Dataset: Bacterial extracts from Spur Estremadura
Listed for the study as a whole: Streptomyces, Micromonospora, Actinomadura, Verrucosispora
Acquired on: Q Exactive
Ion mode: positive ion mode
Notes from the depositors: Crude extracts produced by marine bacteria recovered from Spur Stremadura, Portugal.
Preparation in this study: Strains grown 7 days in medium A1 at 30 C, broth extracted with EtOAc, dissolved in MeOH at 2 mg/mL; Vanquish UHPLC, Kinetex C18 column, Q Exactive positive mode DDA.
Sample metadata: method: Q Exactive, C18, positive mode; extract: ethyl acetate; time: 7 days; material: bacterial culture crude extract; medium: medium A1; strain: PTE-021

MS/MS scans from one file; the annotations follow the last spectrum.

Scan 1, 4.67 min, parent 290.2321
[121.1013, 60] [C9H13+]
[127.1118, 170] [C8H15O+]
[133.1012, 68] [C10H13+]
[139.1117, 368] [C9H15O+]
[143.1067, 48] [C8H15O2+]
[145.1010, 63] [C11H13+]
[151.1117, 611] [C10H15O+]
[155.1065, 95] [C9H15O2+]
[169.1221, 151]
[211.1689, 52] [C13H23O2+ loss of C2H9NO2]
[219.1743, 65] [C15H23O+ loss of H9NO3]
[225.1847, 205] [C14H25O2+ loss of CH7NO2]
[237.1846, 887] [C15H25O2+ loss of 2 H2O + NH3]
[255.1952, 999] [C15H27O3+ loss of H2O + NH3]
Scan 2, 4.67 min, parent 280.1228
[90.9772, 43]
[114.0549, 13]
[137.0457, 11]
[148.0614, 17]
[165.0545, 30]
[196.0650, 999] [C7H10N5S+ loss of C5H8O]
[208.0654, 22]
[245.0854, 52] [C12H13N4S+ loss of H2O + NH3]
[262.1119, 135] [C12H16N5S+ loss of H2O]
[280.1225, 209] [C12H18N5OS+ (precursor)]
Scan 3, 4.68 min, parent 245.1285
[98.0604, 98] [C5H8NO+]
[100.0760, 51] [C5H10NO+]
[118.0654, 38] [C8H8N+]
[120.0809, 657] [C8H10N+]
[128.0706, 190] [C6H10NO2+]
[130.0651, 48] [C9H8N+]
[154.0736, 141] [C7H10N2O2+•]
[157.0758, 35] [C10H9N2+ loss of C4H8O2]
[158.0599, 44] [C10H8NO+ loss of C4H9NO]
[172.1117, 59] [C12H14N+ loss of C2H3NO2]
[175.0862, 88] [C10H11N2O+ loss of C4H6O]
[217.1332, 139] [C13H17N2O+ loss of CO]
[227.1176, 39] [C14H15N2O+ loss of H2O]
[245.1281, 999] [C14H17N2O2+ (precursor)]
Scan 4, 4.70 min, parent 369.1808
[121.0649, 125] [C8H9O+]
[132.0444, 29]
[132.0808, 72] [C9H10N+]
[133.0647, 72] [C9H9O+]
[150.0913, 178] [C9H12NO+]
[160.0756, 999] [C10H10NO+]
[172.0757, 46] [C11H10NO+]
[178.0861, 410] [C10H12NO2+]
[190.0862, 38]
[192.1018, 303] [C11H14NO2+]
[210.1124, 80] [C11H16NO3+]
[292.1329, 67] [C19H18NO2+ loss of C2H7NO2]
[333.1592, 27]
[351.1701, 239] [C21H23N2O3+ loss of H2O]
Scan 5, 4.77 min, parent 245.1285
[100.0760, 270] [C5H10NO+]
[118.0652, 171] [C8H8N+]
[120.0809, 59] [C8H10N+]
[128.0706, 999] [C6H10NO2+]
[130.0651, 217] [C9H8N+]
[154.0734, 13]
[157.0759, 152] [C10H9N2+ loss of C4H8O2]
[158.0599, 213] [C10H8NO+ loss of C4H9NO]
[175.0864, 418] [C10H11N2O+ loss of C4H6O]
[199.1227, 53] [C13H15N2+ loss of CH2O2]
[217.1332, 13]
[227.1176, 83] [C14H15N2O+ loss of H2O]
[245.1281, 250] [C14H17N2O2+ (precursor)]
Scan 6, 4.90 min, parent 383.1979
[121.0650, 155] [C8H9O+]
[132.0446, 29]
[132.0806, 81] [C9H10N+]
[133.0647, 58] [C9H9O+]
[150.0912, 247] [C9H12NO+]
[160.0755, 999] [C10H10NO+]
[172.0753, 49] [C11H10NO+]
[178.0860, 422] [C10H12NO2+]
[190.0863, 56] [C11H12NO2+]
[206.1174, 205] [C12H16NO2+]
[224.1281, 118] [C12H18NO3+]
[292.1332, 92] [C19H18NO2+ loss of C3H9NO2]
[347.1752, 31]
[365.1852, 230] [C22H25N2O3+ loss of H2O]
Scan 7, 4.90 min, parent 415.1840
[91.0547, 999] [C7H7+]
[95.0862, 22]
[107.0859, 21]
[133.1013, 23]
[155.1072, 25]
[173.1327, 33]
[191.0817, 21]
[191.1422, 18]
[209.1540, 27]
[281.1283, 76] [C17H17N2O2+]
[347.1217, 77]
[361.2755, 20]
[397.1750, 132] [C22H25N2O5+ loss of H2O]
[415.1850, 494] [C22H27N2O6+ (precursor)]
Scan 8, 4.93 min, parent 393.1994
[81.0340, 101] [C5H5O+]
[99.0445, 54] [C5H7O2+]
[175.0858, 40]
[191.0813, 999] [C10H11N2O2+]
[285.0888, 23]
[289.1180, 30]
[305.0811, 32]
[305.1093, 33]
[307.1284, 501] [C15H19N2O5+ loss of C5H10O]
[311.0682, 39]
[325.1390, 682] [C15H21N2O6+ loss of C5H8]
[329.0771, 23]
[355.1718, 35]
[375.2148, 35]
Scan 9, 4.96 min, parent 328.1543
[91.0545, 38]
[93.0703, 29]
[96.0448, 17]
[98.9845, 248]
[107.0496, 19]
[108.0446, 27]
[121.0648, 188] [C8H9O+]
[151.0749, 18]
[163.0753, 61] [C10H11O2+]
[174.9922, 27]
[175.9953, 24]
[191.0701, 999] [C11H11O3+]
[263.8753, 28]
[328.1536, 164] [C19H22NO4+ (precursor)]
Scan 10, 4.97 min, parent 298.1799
[91.0547, 999] [C7H7+]
[105.0702, 47] [C8H9+]
[107.0494, 239] [C7H7O+]
[119.0493, 223] [C8H7O+]
[119.0856, 19]
[128.0706, 54] [C6H10NO2+]
[129.0699, 45] [C10H9+]
[130.0652, 34]
[133.0648, 34]
[143.0853, 28]
[147.0803, 21]
[185.0706, 27]
[203.1429, 240] [C14H19O+ loss of C5H5NO]
[298.1796, 507] [C19H24NO2+ (precursor)]
Scan 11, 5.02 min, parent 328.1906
[91.0547, 921] [C7H7+]
[98.9845, 114]
[105.0703, 58] [C8H9+]
[107.0495, 168] [C7H7O+]
[110.0603, 86] [C6H8NO+]
[119.0493, 167] [C8H7O+]
[121.0653, 27]
[126.0551, 57] [C6H8NO2+]
[129.0699, 24]
[133.0649, 27]
[191.0702, 84] [C11H11O3+]
[203.1429, 120] [C14H19O+]
[219.1743, 190] [C15H23O+]
[328.1904, 999] [C20H26NO3+ (precursor)]
Scan 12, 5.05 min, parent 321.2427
[81.0704, 261] [C6H9+]
[90.9772, 279]
[105.0703, 260] [C8H9+]
[109.0648, 289] [C7H9O+]
[125.0963, 293] [C8H13O+]
[127.1118, 523] [C8H15O+]
[133.1010, 392] [C10H13+]
[151.1118, 999] [C10H15O+]
[165.0898, 394]
[165.1268, 304] [C11H17O+]
[193.1590, 401] [C13H21O+]
[221.1532, 481] [C14H21O2+]
[276.1589, 352]
[303.2303, 272]

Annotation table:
1 (290.2321): Likely formula C15H28O4 ([M+NH4]+, ion C15H32NO4+).
2 (280.1228): Likely formula C12H17N5OS ([M+H]+, ion C12H18N5OS+).
Candidates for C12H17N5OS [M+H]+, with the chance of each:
- CSc1nc(NCC=C(C)CO)c2c(ncn2C)n1, p=0.19
- CSc1nc(NCC=C(C)CO)c2ncn(C)c2n1 (in silico), p=0.06
- CSc1nc(N(C)CC=C(C)CO)c2[nH]cnc2n1 (in silico), p=0.04
- none of these, p=0.71
3 (245.1285): Composition C14H17N2O2+; not identified further.
4 (369.1808): Likely formula C21H24N2O4 ([M+H]+, ion C21H25N2O4+).
5 (245.1285): Composition C14H17N2O2+; not identified further.
6 (383.1979): Likely formula C22H26N2O4 ([M+H]+, ion C22H27N2O4+).
7 (415.1840): Likely formula C22H26N2O6 ([M+H]+, ion C22H27N2O6+).
Candidates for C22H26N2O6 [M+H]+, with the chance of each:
- Cc1cc2c(cc1C)n(CC(O)C(O)C(O)CO)c(=O)c(=O)n2Cc1ccccc1, p=0.22
- none of these, p=0.78
8 (393.1994): Likely formula C20H28N2O6 ([M+H]+, ion C20H29N2O6+). Class: Diazanaphthalenes.
Candidates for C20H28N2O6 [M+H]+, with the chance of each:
- CC(C)=CCn1c(=O)c(=O)n(CC(O)C(O)C(O)CO)c2cc(C)c(C)cc21, p=0.45
- Hunanamycin A, Cc1cc2c3c(c1C)C(C)(C)CCn3c(=O)c(=O)n2CC(O)C(O)C(O)CO, p=0.26
- none of these, p=0.29
9 (328.1543): Composition C19H22NO4+; not identified further. Class: Cinnamic acids and derivatives.
10 (298.1799): Composition C19H24NO2+; not identified further.
11 (328.1906): Composition C20H26NO3+; not identified further.
12 (321.2427): Composition C20H33O3+; not identified further.
